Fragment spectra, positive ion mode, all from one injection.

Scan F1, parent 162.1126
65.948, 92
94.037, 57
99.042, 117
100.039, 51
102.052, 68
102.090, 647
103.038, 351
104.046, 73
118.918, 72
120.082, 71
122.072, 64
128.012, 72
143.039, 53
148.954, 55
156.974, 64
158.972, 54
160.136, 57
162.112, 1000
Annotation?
Composition C7H16NO3+; not identified further. Confidence 0.98. Eluted at 17 s.
Assigned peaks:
- 162.112 = precursor
- 103.038 = C4H7O3+ loss of C3H9N
- 102.090 = C5H12NO+ loss of C2H4O2
- 100.039 = C4H6NO2+ loss of C3H10O
- 99.042 = C5H7O2+ loss of C2H9NO

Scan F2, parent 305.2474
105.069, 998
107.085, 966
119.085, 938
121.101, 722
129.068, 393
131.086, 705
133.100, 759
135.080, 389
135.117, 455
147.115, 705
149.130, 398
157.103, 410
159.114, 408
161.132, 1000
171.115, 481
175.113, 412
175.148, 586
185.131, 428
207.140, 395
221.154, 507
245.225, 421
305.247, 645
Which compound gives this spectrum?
Composition C20H33O2+; not identified further. Confidence 1.00. Eluted at 651 s.
Assigned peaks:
- 305.247 = precursor
- 245.225 = C18H29+ loss of C2H4O2
- 221.154 = C14H21O2+ loss of C6H12
- 175.148 = C13H19+
- 161.132 = C12H17+
- 147.115 = C11H15+
- 135.117 = C10H15+
- 135.080 = C9H11O+
- 133.100 = C10H13+
- 131.086 = C10H11+
- 121.101 = C9H13+
- 119.085 = C9H11+
- 107.085 = C8H11+
- 105.069 = C8H9+

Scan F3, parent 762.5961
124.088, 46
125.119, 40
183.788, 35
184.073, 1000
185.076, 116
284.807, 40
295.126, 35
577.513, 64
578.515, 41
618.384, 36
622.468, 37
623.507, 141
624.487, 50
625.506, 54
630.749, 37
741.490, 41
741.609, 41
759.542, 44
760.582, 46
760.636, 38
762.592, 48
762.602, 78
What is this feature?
phosphatidylcholine; PC 34:0; C42H84NO8P; [M+H]+. Eluted at 778 s.
Assigned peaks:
- 762.602 = precursor
- 762.592 = precursor
- 578.515 = C36H68NO4+
- 577.513 = C37H69O4+
- 184.073 = C5H15NO4P+

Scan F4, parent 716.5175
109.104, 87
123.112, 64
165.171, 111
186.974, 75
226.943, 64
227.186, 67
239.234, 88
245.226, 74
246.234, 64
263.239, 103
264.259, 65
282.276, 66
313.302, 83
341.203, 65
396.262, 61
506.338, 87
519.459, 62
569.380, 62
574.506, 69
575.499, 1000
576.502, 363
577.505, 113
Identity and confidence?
phosphatidylethanolamine; PE 34:2; C39H74NO8P; [M+H]+. Eluted at 791 s.
Assigned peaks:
- 575.499 = C37H67O4+
- 245.226 = C18H29+

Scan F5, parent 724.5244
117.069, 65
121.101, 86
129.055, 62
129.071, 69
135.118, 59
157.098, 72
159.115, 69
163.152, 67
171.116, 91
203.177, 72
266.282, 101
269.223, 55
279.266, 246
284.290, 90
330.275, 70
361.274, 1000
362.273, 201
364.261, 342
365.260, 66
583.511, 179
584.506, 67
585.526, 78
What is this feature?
Lipid PE O-36:5 (C41H74NO7P, [M+H]+); chains and positions are not fixed. Confidence 0.96. Eluted at 797 s.
Assigned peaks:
- 585.526 = C39H69O3+
- 583.511 = C39H67O3+
- 361.274 = C23H37O3+
- 279.266 = C19H35O+
- 266.282 = C18H36N+
- 203.177 = C15H23+
- 171.116 = C13H15+
- 159.115 = C12H15+
- 135.118 = C10H15+
- 129.055 = C6H9O3+
- 121.101 = C9H13+
- 117.069 = C9H9+

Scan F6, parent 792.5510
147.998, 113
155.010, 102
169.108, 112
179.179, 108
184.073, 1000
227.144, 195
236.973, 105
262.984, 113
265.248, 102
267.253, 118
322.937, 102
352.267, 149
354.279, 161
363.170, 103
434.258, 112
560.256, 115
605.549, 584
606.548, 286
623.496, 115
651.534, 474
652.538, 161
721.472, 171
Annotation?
Ion formula probably C45H79NO8P+. Class: Glycerophospholipids. Confidence 0.76. Eluted at 806 s.
Assigned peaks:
- 721.472 = C41H70O8P+ loss of C4H9N
- 651.534 = C43H71O4+
- 605.549 = C39H73O4+
- 363.170 = C20H28O4P+
- 227.144 = C16H19O+
- 184.073 = C5H15NO4P+
- 179.179 = C13H23+
- 155.010 = C3H8O5P+

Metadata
Source: Homo sapiens
Instrument: maXis
Preparation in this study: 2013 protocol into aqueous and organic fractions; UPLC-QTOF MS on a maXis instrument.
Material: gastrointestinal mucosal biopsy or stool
Method: aqueous extract, maXis
Data set: Human dataset
Accession: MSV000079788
